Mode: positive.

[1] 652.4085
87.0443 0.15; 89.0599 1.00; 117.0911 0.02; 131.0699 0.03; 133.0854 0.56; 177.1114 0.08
Tentative: HO-PEG14-OH (C28H58O15, [M+NH4]+), OCCOCCOCCOCCOCCOCCOCCOCCOCCOCCOCCOCCOCCOCCO, or a close isomer. Observed at 10.6 min.
Annotated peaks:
- m/z 87.0443 C4H7O2+
- m/z 89.0599 C4H9O2+
- m/z 117.0911 C6H13O2+
- m/z 131.0699 C6H11O3+
- m/z 133.0854 C6H13O3+
- m/z 177.1114 C8H17O4+

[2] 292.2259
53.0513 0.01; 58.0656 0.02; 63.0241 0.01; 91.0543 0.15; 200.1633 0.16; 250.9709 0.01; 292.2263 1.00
C18H30NO2+; most likely C18H30NO2 as [M]+. No structure assigned. Class: Benzene and substituted derivatives. Estimated probability 0.91. Observed at 12.1 min.
Annotated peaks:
- m/z 58.0656 C3H8N+
- m/z 91.0543 C7H7+
- m/z 200.1633 C11H22NO2+ loss of C7H8
- m/z 292.2263 precursor
Candidates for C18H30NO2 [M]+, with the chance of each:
- C[N+](C)(CCCCCCCCC(=O)O)Cc1ccccc1 (in silico), p=0.13
- something else, p=0.87

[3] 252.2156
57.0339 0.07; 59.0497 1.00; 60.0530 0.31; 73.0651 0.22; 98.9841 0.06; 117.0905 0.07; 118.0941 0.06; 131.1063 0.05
C12H30NO4+; most likely C12H26O4 as [M+NH4]+. No structure assigned. Class: Organooxygen compounds. Estimated probability 0.93. Observed at 10.6 min.
Annotated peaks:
- m/z 57.0339 C3H5O+
- m/z 59.0497 C3H7O+
- m/z 73.0651 C4H9O+
- m/z 117.0905 C6H13O2+
- m/z 131.1063 C7H15O2+

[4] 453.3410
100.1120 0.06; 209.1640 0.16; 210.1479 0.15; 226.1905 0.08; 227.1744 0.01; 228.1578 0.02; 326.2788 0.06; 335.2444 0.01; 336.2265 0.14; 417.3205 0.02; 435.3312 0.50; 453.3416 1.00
Composition C24H45N4O4+; not identified further. Class: Lactams. Estimated probability 1.00. Observed at 10.5 min.
Annotated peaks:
- m/z 100.1120 C6H14N+
- m/z 209.1640 C12H21N2O+
- m/z 210.1479 C12H20NO2+
- m/z 226.1905 C12H24N3O+
- m/z 326.2788 C18H36N3O2+
- m/z 336.2265 C18H30N3O3+
- m/z 417.3205 C24H41N4O2+ loss of 2 H2O
- m/z 435.3312 C24H43N4O3+ loss of H2O
- m/z 453.3416 precursor

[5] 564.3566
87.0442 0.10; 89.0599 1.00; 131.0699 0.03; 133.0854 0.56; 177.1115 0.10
Level 3: C24H50O13 | [M+NH4]+ | dodecaethylene glycol or isomer | OCCOCCOCCOCCOCCOCCOCCOCCOCCOCCOCCOCCO. Observed at 10.3 min.
Annotated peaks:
- m/z 87.0442 C4H7O2+
- m/z 89.0599 C4H9O2+
- m/z 131.0699 C6H11O3+
- m/z 133.0854 C6H13O3+
- m/z 177.1115 C8H17O4+

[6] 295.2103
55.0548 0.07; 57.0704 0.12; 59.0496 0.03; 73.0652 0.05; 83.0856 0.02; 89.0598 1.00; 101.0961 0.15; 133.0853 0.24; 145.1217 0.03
Composition C14H31O6+; not identified further. Estimated probability 1.00. Observed at 12.2 min.
Annotated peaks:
- m/z 55.0548 C4H7+
- m/z 57.0704 C4H9+
- m/z 73.0652 C4H9O+
- m/z 89.0598 C4H9O2+
- m/z 101.0961 C6H13O+
- m/z 133.0853 C6H13O3+

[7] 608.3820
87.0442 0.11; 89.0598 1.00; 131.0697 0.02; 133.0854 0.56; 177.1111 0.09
HO-PEG13-OH, OCCOCCOCCOCCOCCOCCOCCOCCOCCOCCOCCOCCOCCO; C26H54O14, [M+NH4]+. No standard was run. Class: Organooxygen compounds. Estimated probability 0.97. Observed at 10.5 min.
Annotated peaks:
- m/z 87.0442 C4H7O2+
- m/z 89.0598 C4H9O2+ (piece *CCOCCO)
- m/z 133.0854 C6H13O3+ (piece *CCOCCOCCO)
- m/z 177.1111 C8H17O4+ (piece *CCOCCOCCOCCO)
Candidates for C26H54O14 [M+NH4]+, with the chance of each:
- HO-PEG13-OH, OCCOCCOCCOCCOCCOCCOCCOCCOCCOCCOCCOCCOCCO, p=0.97
- something else, p=0.03

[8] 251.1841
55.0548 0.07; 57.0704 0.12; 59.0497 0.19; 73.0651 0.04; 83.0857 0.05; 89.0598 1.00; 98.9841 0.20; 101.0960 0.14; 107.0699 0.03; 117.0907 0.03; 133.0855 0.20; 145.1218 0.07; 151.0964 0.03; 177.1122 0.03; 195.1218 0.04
C12H27O5+; most likely C12H26O5 as [M+H]+. No structure assigned. Class: Organooxygen compounds. Estimated probability 0.98. Observed at 12.1 min.
Annotated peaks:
- m/z 55.0548 C4H7+
- m/z 57.0704 C4H9+
- m/z 59.0497 C3H7O+
- m/z 73.0651 C4H9O+
- m/z 83.0857 C6H11+
- m/z 89.0598 C4H9O2+
- m/z 101.0960 C6H13O+
- m/z 133.0855 C6H13O3+
- m/z 145.1218 C8H17O2+
- m/z 195.1218 C8H19O5+ loss of C4H8
Candidates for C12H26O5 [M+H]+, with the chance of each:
- Tetraethyleneglycol monobutyl ether, CCCCOCCOCCOCCOCCO, p=0.24
- something else, p=0.76

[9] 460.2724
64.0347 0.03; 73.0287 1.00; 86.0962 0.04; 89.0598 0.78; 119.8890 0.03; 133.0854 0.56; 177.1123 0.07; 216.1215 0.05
C19H42NO11+; most likely C19H38O11 as [M+NH4]+. No structure assigned. Class: Carboxylic acids and derivatives. Estimated probability 0.95. Observed at 10.5 min.
Annotated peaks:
- m/z 73.0287 C3H5O2+
- m/z 89.0598 C4H9O2+
- m/z 133.0854 C6H13O3+
- m/z 177.1123 C8H17O4+
Candidates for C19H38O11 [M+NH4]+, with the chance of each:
- O=COCCOCCOCCOCCOCCOCCOCCOCCOCCO (in silico), p=0.21
- something else, p=0.79

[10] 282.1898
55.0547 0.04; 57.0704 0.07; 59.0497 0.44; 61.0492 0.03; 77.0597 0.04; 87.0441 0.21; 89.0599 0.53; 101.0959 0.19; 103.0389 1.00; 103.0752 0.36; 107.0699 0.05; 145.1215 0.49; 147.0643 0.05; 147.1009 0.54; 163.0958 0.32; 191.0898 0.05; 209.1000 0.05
C12H28NO6+; most likely C12H24O6 as [M+NH4]+. No structure assigned. Class: Carboxylic acids and derivatives. Estimated probability 0.97. Observed at 12.4 min.
Annotated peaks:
- m/z 57.0704 C4H9+
- m/z 59.0497 C3H7O+
- m/z 77.0597 C3H9O2+
- m/z 87.0441 C4H7O2+
- m/z 89.0599 C4H9O2+
- m/z 101.0959 C6H13O+
- m/z 103.0389 C4H7O3+
- m/z 103.0752 C5H11O2+
- m/z 107.0699 C4H11O3+
- m/z 145.1215 C8H17O2+
- m/z 147.0643 C6H11O4+
- m/z 147.1009 C7H15O3+
- m/z 163.0958 C7H15O4+
Candidates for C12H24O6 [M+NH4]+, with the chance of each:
- 2-[2-[2-(2-butoxyethoxy)ethoxy]ethoxy]acetic acid, CCCCOCCOCCOCCOCC(=O)O, p=0.51
- something else, p=0.49

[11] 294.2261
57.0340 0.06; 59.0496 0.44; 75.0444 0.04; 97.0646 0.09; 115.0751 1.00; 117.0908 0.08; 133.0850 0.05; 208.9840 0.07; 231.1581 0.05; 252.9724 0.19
C14H32NO5+; most likely C14H28O5 as [M+NH4]+. No structure assigned. Estimated probability 0.95. Observed at 10.6 min.
Annotated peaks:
- m/z 57.0340 C3H5O+
- m/z 59.0496 C3H7O+
- m/z 75.0444 C3H7O2+
- m/z 97.0646 C6H9O+
- m/z 115.0751 C6H11O2+
- m/z 117.0908 C6H13O2+
- m/z 133.0850 C6H13O3+
- m/z 231.1581 C12H23O4+ loss of C2H9NO

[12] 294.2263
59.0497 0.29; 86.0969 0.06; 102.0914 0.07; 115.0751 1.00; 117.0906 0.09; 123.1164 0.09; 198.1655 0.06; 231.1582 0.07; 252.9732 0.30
C14H32NO5+; most likely C14H28O5 as [M+NH4]+. No structure assigned. Estimated probability 0.93. Observed at 10.3 min.
Annotated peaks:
- m/z 59.0497 C3H7O+
- m/z 115.0751 C6H11O2+
- m/z 117.0906 C6H13O2+
- m/z 123.1164 C9H15+
- m/z 231.1582 C12H23O4+ loss of C2H9NO

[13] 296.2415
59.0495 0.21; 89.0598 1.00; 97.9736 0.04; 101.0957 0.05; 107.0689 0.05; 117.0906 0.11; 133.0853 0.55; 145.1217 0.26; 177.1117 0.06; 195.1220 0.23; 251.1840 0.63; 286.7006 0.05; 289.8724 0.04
C14H34NO5+; most likely C14H30O5 as [M+NH4]+. No structure assigned. Estimated probability 0.96. Observed at 12.0 min.
Annotated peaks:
- m/z 59.0495 C3H7O+
- m/z 89.0598 C4H9O2+
- m/z 101.0957 C6H13O+
- m/z 117.0906 C6H13O2+
- m/z 133.0853 C6H13O3+
- m/z 145.1217 C8H17O2+
- m/z 195.1220 C8H19O5+
- m/z 251.1840 C12H27O5+ loss of C2H7N
Candidates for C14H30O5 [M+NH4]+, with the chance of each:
- 1-[2-[2-[2-(2-ethoxyethoxy)ethoxy]ethoxy]ethoxy]butane, CCCCOCCOCCOCCOCCOCC, p=0.48
- something else, p=0.52

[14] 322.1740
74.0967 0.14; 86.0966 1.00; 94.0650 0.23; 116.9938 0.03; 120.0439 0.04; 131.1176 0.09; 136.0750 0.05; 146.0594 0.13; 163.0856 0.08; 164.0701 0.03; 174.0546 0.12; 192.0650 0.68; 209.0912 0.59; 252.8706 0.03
C16H24N3O4+; most likely C16H23N3O4 as [M+H]+. No structure assigned. Class: Carboxylic acids and derivatives. Estimated probability 0.97. Observed at 10.5 min.
Annotated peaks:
- m/z 74.0967 C4H12N+
- m/z 86.0966 C5H12N+
- m/z 94.0650 C6H8N+
- m/z 120.0439 C7H6NO+
- m/z 131.1176 C6H15N2O+
- m/z 136.0750 C8H10NO+
- m/z 146.0594 C9H8NO+
- m/z 163.0856 C9H11N2O+
- m/z 174.0546 C10H8NO2+
- m/z 192.0650 C10H10NO3+
- m/z 209.0912 C10H13N2O3+
Candidates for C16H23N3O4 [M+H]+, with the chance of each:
- CC(C)CC(N)C(=O)NC(CC(=O)c1ccccc1N)C(=O)O (in silico), p=0.10
- CCC(C)C(N)C(=O)NC(CC(=O)c1ccccc1N)C(=O)O (in silico), p=0.07
- something else, p=0.83

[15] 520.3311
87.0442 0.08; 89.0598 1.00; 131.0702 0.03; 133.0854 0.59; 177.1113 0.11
[M+NH4]+, C22H46O12, OCCOCCOCCOCCOCCOCCOCCOCCOCCOCCOCCO, undecaethylene glycol [level 2]. Observed at 10.1 min.
Annotated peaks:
- m/z 87.0442 C4H7O2+
- m/z 89.0598 C4H9O2+ (piece *CCOCCO)
- m/z 131.0702 C6H11O3+
- m/z 133.0854 C6H13O3+ (piece *CCOCCOCCO)
- m/z 177.1113 C8H17O4+ (piece *CCOCCOCCOCCO)

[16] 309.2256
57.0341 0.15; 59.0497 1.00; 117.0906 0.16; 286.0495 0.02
C15H33O6+; most likely C15H32O6 as [M+H]+. No structure assigned. Class: Organooxygen compounds. Estimated probability 1.00. Observed at 11.9 min.
Annotated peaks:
- m/z 57.0341 C3H5O+
- m/z 59.0497 C3H7O+
- m/z 117.0906 C6H13O2+
Candidates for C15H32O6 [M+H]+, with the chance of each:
- PPG (5), CC(O)COC(C)COC(C)COC(C)COC(C)CO, p=0.28
- CC(O)COCC(C)OC(C)COCC(C)OC(C)CO, p=0.08
- CC(O)COC(C)COCC(C)OCC(C)OCC(C)O, p=0.04
- OCCCOCCCOCCCOCCCOCCCO, p=0.03
- something else, p=0.57

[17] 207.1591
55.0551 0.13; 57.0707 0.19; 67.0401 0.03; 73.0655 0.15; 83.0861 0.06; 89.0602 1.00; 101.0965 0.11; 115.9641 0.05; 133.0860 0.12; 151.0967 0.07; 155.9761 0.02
Triethylene glycol monobutyl ether, CCCCOCCOCCOCCO; C10H22O4, [M+H]+. No standard was run. Class: Organooxygen compounds. Estimated probability 0.90. Observed at 11.5 min.
Annotated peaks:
- m/z 55.0551 C4H7+
- m/z 57.0707 C4H9+ (piece *CCCC)
- m/z 73.0655 C4H9O+ (piece *OCCCC)
- m/z 83.0861 C6H11+
- m/z 89.0602 C4H9O2+ (piece *CCOCCO)
- m/z 101.0965 C6H13O+ (piece *CCOCCCC)
- m/z 133.0860 C6H13O3+ (piece *CCOCCOCCO)
- m/z 151.0967 C6H15O4+ (piece *OCCOCCOCCO)
Candidates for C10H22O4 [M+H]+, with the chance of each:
- Triethylene glycol monobutyl ether, CCCCOCCOCCOCCO, p=0.90
- something else, p=0.10

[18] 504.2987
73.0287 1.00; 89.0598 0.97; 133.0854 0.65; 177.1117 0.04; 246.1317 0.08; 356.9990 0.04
C21H46NO12+; most likely C21H42O12 as [M+NH4]+. No structure assigned. Class: Carboxylic acids and derivatives. Estimated probability 0.93. Observed at 10.7 min.
Annotated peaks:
- m/z 73.0287 C3H5O2+
- m/z 89.0598 C4H9O2+
- m/z 133.0854 C6H13O3+
- m/z 177.1117 C8H17O4+

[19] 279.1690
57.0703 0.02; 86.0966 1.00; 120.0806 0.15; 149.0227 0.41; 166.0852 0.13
C15H23N2O3+; most likely C15H22N2O3 as [M+H]+. No structure assigned. Class: Carboxylic acids and derivatives. Estimated probability 1.00. Observed at 10.3 min.
Annotated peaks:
- m/z 86.0966 C5H12N+
- m/z 120.0806 C8H10N+
- m/z 149.0227 C8H5O3+
- m/z 166.0852 C9H12NO2+
Candidates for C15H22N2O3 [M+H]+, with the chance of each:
- H-Ile-Phe, CCC(C)C(N)C(=O)NC(Cc1ccccc1)C(=O)O, p=0.17
- H-Leu-Phe-OH, CC(C)CC(N)C(=O)NC(Cc1ccccc1)C(=O)O, p=0.06
- something else, p=0.77

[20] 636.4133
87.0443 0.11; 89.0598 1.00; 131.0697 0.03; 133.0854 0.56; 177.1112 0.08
C28H62NO14+; most likely C28H58O14 as [M+NH4]+. No structure assigned. Class: Organooxygen compounds. Estimated probability 0.94. Observed at 10.5 min.
Annotated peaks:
- m/z 87.0443 C4H7O2+
- m/z 89.0598 C4H9O2+
- m/z 133.0854 C6H13O3+
- m/z 177.1112 C8H17O4+
Candidates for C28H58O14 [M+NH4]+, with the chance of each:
- CCOCCOCCOCCOCCOCCOCCOCCOCCOCCOCCOCCOCCOCCO, p=0.19
- OCCOCCOCCOCCOCCOCCOCCCCOCCOCCOCCOCCOCCOCCO (in silico), p=0.13
- something else, p=0.68

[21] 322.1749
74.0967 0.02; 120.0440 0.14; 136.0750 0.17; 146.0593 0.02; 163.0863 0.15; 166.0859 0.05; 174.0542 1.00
C16H24N3O4+; most likely C16H23N3O4 as [M+H]+. No structure assigned. Class: Carboxylic acids and derivatives. Estimated probability 1.00. Observed at 11.0 min.
Annotated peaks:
- m/z 120.0440 C7H6NO+
- m/z 136.0750 C8H10NO+
- m/z 163.0863 C9H11N2O+
- m/z 166.0859 C9H12NO2+
- m/z 174.0542 C10H8NO2+
Candidates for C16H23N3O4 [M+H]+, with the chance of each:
- CC(C)CC(NC(=O)C(N)CC(=O)c1ccccc1N)C(=O)O (in silico), p=0.10
- CCC(C)C(NC(=O)C(N)CC(=O)c1ccccc1N)C(=O)O (in silico), p=0.08
- something else, p=0.82

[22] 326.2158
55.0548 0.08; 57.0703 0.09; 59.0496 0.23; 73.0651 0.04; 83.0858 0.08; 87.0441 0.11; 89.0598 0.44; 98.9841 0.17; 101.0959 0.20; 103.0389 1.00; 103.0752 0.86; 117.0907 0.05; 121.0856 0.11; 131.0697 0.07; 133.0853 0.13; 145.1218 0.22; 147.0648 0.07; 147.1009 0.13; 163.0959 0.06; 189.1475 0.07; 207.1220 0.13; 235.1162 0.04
C14H32NO7+; most likely C14H28O7 as [M+NH4]+. No structure assigned. Estimated probability 0.97. Observed at 12.6 min.
Annotated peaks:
- m/z 55.0548 C4H7+
- m/z 57.0703 C4H9+
- m/z 59.0496 C3H7O+
- m/z 73.0651 C4H9O+
- m/z 83.0858 C6H11+
- m/z 87.0441 C4H7O2+
- m/z 89.0598 C4H9O2+
- m/z 101.0959 C6H13O+
- m/z 103.0389 C4H7O3+
- m/z 103.0752 C5H11O2+
- m/z 117.0907 C6H13O2+
- m/z 121.0856 C5H13O3+
- m/z 131.0697 C6H11O3+
- m/z 133.0853 C6H13O3+
- m/z 145.1218 C8H17O2+
- m/z 147.0648 C6H11O4+
- m/z 147.1009 C7H15O3+
- m/z 163.0959 C7H15O4+
- m/z 189.1475 C10H21O3+
- m/z 207.1220 C9H19O5+
Candidates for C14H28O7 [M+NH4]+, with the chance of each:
- 2-[2-[2-[2-(2-butoxyethoxy)ethoxy]ethoxy]ethoxy]acetic acid, CCCCOCCOCCOCCOCCOCC(=O)O, p=0.46
- something else, p=0.54

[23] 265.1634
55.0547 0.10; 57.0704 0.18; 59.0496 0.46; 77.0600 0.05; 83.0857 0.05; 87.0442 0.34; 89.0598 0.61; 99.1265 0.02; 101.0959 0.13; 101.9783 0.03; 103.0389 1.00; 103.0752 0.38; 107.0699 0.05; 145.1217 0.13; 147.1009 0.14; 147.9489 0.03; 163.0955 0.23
C12H25O6+; most likely C12H24O6 as [M+H]+. No structure assigned. Class: Carboxylic acids and derivatives. Estimated probability 0.99. Observed at 12.4 min.
Annotated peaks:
- m/z 55.0547 C4H7+
- m/z 57.0704 C4H9+
- m/z 59.0496 C3H7O+
- m/z 77.0600 C3H9O2+
- m/z 83.0857 C6H11+
- m/z 87.0442 C4H7O2+
- m/z 89.0598 C4H9O2+
- m/z 101.0959 C6H13O+
- m/z 103.0389 C4H7O3+
- m/z 103.0752 C5H11O2+
- m/z 107.0699 C4H11O3+
- m/z 145.1217 C8H17O2+
- m/z 147.1009 C7H15O3+
- m/z 163.0955 C7H15O4+

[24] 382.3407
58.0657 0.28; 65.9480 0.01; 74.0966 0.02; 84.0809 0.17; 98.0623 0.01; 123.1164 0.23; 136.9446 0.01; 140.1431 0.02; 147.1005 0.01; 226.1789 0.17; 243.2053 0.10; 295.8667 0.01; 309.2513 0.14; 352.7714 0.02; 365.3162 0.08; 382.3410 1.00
C22H44N3O2+; most likely C22H43N3O2 as [M+H]+. No structure assigned. Class: Fatty Acyls. Estimated probability 0.99. Observed at 12.1 min.
Annotated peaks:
- m/z 58.0657 C3H8N+
- m/z 74.0966 C4H12N+
- m/z 84.0809 C5H10N+
- m/z 123.1164 C9H15+
- m/z 140.1431 C9H18N+
- m/z 226.1789 C13H24NO2+
- m/z 243.2053 C13H27N2O2+
- m/z 365.3162 C22H41N2O2+ loss of NH3
- m/z 382.3410 precursor

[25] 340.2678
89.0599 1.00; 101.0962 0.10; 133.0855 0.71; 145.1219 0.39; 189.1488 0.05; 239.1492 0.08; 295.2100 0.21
C16H38NO6+; most likely C16H34O6 as [M+NH4]+. No structure assigned. Class: Organooxygen compounds. Estimated probability 0.98. Observed at 12.2 min.
Annotated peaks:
- m/z 89.0599 C4H9O2+
- m/z 101.0962 C6H13O+
- m/z 133.0855 C6H13O3+
- m/z 145.1219 C8H17O2+
- m/z 239.1492 C10H23O6+
- m/z 295.2100 C14H31O6+ loss of C2H7N
Candidates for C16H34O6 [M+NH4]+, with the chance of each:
- CCCCOCCOCCOCCOCCOCCOCC, p=0.08
- 2-[2-[2-[2-(2-hexoxyethoxy)ethoxy]ethoxy]ethoxy]ethanol, CCCCCCOCCOCCOCCOCCOCCO, p=0.08
- something else, p=0.84

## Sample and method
Sample origin: Lutibacter flavus
Instrument: Q Exactive Plus
Preparation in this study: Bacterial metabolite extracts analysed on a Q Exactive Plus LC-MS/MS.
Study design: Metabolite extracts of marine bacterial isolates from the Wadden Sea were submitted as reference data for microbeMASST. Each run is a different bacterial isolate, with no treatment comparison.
Setting: Wadden Sea isolate
Material: bacterial metabolite extract
Dataset: microbeMASST submission MPI Bremen
Repository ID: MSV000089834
